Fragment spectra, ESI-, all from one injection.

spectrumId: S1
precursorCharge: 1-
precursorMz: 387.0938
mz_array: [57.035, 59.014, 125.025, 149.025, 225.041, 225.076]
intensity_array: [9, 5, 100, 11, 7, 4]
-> Likely formula C16H20O11 ([M-H]-, ion C16H19O11-). Estimated probability 0.98. Collision energy 27.5.
Peak formulas, by exact mass: 57.035 C3H5O- | 59.014 C2H3O2- | 125.025 C6H5O3- | 149.025 C8H5O3- | 225.041 C10H9O6- | 225.076 C11H13O5-

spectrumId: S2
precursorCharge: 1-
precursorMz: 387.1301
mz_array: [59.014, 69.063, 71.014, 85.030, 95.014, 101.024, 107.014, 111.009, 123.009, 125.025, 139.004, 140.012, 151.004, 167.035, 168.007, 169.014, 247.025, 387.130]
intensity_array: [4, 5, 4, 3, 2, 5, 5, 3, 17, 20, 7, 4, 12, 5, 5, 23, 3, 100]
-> Likely formula C17H24O10 ([M-H]-, ion C17H23O10-). Estimated probability 0.96. Collision energy 27.5.
Peak formulas, by exact mass: 59.014 C2H3O2- | 71.014 C3H3O2- | 85.030 C4H5O2- | 95.014 C5H3O2- | 101.024 C4H5O3- | 111.009 C5H3O3- | 125.025 C6H5O3- | 140.012 C6H4O4-• | 167.035 C8H7O4- | 168.007 C7H4O5-• | 169.014 C7H5O5- | 387.130 C17H23O10- (precursor)

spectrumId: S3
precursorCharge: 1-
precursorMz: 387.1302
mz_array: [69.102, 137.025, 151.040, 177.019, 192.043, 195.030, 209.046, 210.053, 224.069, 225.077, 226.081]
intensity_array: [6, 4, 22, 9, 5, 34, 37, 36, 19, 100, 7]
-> Likely formula C17H24O10 ([M-H]-, ion C17H23O10-). Estimated probability 1.00. Collision energy 27.5.
Peak formulas, by exact mass: 137.025 C7H5O3- | 151.040 C8H7O3- | 177.019 C9H5O4- | 195.030 C9H7O5- | 209.046 C10H9O5- | 210.053 C10H10O5-• | 224.069 C11H12O5-• | 225.077 C11H13O5-

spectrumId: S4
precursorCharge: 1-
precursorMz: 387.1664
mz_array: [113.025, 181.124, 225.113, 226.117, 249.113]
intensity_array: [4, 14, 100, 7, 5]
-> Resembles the [M-H]- spectrum of [(2S,3R,4S,5S,6R)-3,4,5-trihydroxy-6-(hydroxymethyl)oxan-2-yl] (2E,6E)-8-hydroxy-2,6-dimethylocta-2,6-dienoate (CC(=CCO)CCC=C(C)C(=O)OC1OC(CO)C(O)C(O)C1O, m/z 345.1555); the precursor differs by +C2H2O. (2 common, 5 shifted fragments) Likely C18H28O9, observed as [M-H]-. Treat the relationship as a lead only. Collision energy 27.5.
Peak formulas, by exact mass: 113.025 C5H5O3- | 225.113 C12H17O4-

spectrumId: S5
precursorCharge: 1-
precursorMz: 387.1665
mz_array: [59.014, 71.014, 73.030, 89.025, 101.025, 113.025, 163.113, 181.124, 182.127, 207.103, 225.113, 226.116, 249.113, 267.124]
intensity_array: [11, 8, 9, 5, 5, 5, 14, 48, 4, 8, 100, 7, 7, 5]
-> Likely formula C18H28O9 ([M-H]-, ion C18H27O9-). Estimated probability 0.75. Collision energy 27.5.
Peak formulas, by exact mass: 59.014 C2H3O2- | 71.014 C3H3O2- | 73.030 C3H5O2- | 89.025 C3H5O3- | 101.025 C4H5O3- | 113.025 C5H5O3- | 163.113 C11H15O- | 181.124 C11H17O2- | 207.103 C12H15O3- | 225.113 C12H17O4- | 249.113 C14H17O4- | 267.124 C14H19O5-

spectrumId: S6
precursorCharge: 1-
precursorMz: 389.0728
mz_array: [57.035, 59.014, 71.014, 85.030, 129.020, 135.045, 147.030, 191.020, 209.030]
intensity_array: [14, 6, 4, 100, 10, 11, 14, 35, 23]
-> Likely formula C15H18O12 ([M-H]-, ion C15H17O12-). Estimated probability 0.99. Collision energy 27.5.
Ranked candidates for C15H18O12 [M-H]-: COc1cc(C(=O)OC(C(=O)O)C(O)C(O)C(O)C(=O)O)cc(OC)c1O (in silico): 0.21 | something else: 0.79
Peak formulas, by exact mass: 57.035 C3H5O- | 59.014 C2H3O2- | 71.014 C3H3O2- | 85.030 C4H5O2- | 129.020 C5H5O4- | 135.045 C8H7O2- | 147.030 C5H7O5- | 191.020 C6H7O7- | 209.030 C6H9O8-

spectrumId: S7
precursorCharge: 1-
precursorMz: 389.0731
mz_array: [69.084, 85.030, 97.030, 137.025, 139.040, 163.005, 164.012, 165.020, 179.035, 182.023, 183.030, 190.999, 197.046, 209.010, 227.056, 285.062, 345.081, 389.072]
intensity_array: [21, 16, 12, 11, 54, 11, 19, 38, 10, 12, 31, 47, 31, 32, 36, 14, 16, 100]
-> Composition C15H17O12-; not identified further. Estimated probability 0.90. Collision energy 27.5.
Peak formulas, by exact mass: 85.030 C4H5O2- | 97.030 C5H5O2- | 137.025 C7H5O3- | 139.040 C7H7O3- | 165.020 C8H5O4- | 179.035 C9H7O4- | 182.023 C8H6O5-• | 183.030 C8H7O5- | 197.046 C9H9O5- | 209.010 C9H5O6- | 227.056 C10H11O6- | 285.062 C12H13O8- | 389.072 C15H17O12- (precursor)

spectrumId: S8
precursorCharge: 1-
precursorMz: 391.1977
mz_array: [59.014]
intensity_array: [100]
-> Composition C18H31O9-; not identified further. Estimated probability 1.00. Collision energy 27.5.
Peak formulas, by exact mass: 59.014 C2H3O2-

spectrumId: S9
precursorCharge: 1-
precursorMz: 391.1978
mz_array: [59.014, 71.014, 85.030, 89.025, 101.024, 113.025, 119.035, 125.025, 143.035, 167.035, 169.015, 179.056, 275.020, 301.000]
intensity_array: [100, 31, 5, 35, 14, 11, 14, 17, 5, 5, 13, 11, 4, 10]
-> Composition C18H31O9-; not identified further. Estimated probability 1.00. Collision energy 27.5.
Peak formulas, by exact mass: 59.014 C2H3O2- | 71.014 C3H3O2- | 85.030 C4H5O2- | 89.025 C3H5O3- | 101.024 C4H5O3- | 113.025 C5H5O3- | 119.035 C4H7O4- | 125.025 C6H5O3- | 143.035 C6H7O4- | 167.035 C8H7O4- | 169.015 C7H5O5- | 179.056 C6H11O6-

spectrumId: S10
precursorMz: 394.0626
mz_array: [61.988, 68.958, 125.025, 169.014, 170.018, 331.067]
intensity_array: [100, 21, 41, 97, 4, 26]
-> No annotation. Collision energy 27.5.

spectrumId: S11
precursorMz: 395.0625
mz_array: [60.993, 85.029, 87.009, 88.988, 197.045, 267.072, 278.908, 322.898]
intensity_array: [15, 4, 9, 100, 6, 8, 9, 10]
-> No annotation. Collision energy 27.5.

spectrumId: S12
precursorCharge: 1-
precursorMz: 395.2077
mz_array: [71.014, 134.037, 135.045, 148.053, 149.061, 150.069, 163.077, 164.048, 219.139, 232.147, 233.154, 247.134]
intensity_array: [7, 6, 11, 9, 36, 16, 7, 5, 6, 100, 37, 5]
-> Likely formula C21H32O7 ([M-H]-, ion C21H31O7-). Estimated probability 0.99. Collision energy 27.5.
Ranked candidates for C21H32O7 [M-H]-: CC(C)=CCCC(C)c1cc(OC2OC(CO)C(O)C(O)C2O)c(C)cc1O (in silico): 0.10 | CC(C)=CCCC(C)c1cc(O)c(C)cc1OC1OC(CO)C(O)C(O)C1O (in silico): 0.08 | something else: 0.82
Peak formulas, by exact mass: 71.014 C3H3O2- | 135.045 C8H7O2- | 149.061 C9H9O2- | 150.069 C9H10O2-• | 163.077 C10H11O2- | 219.139 C14H19O2- | 232.147 C15H20O2-• | 233.154 C15H21O2- | 247.134 C15H19O3-

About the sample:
Species named by the depositors: Persicaria chinensis
Acquired on: Q Exactive
Project: Reference metabolome of Persicaria chinensis, several tissues, redundant spectra removed
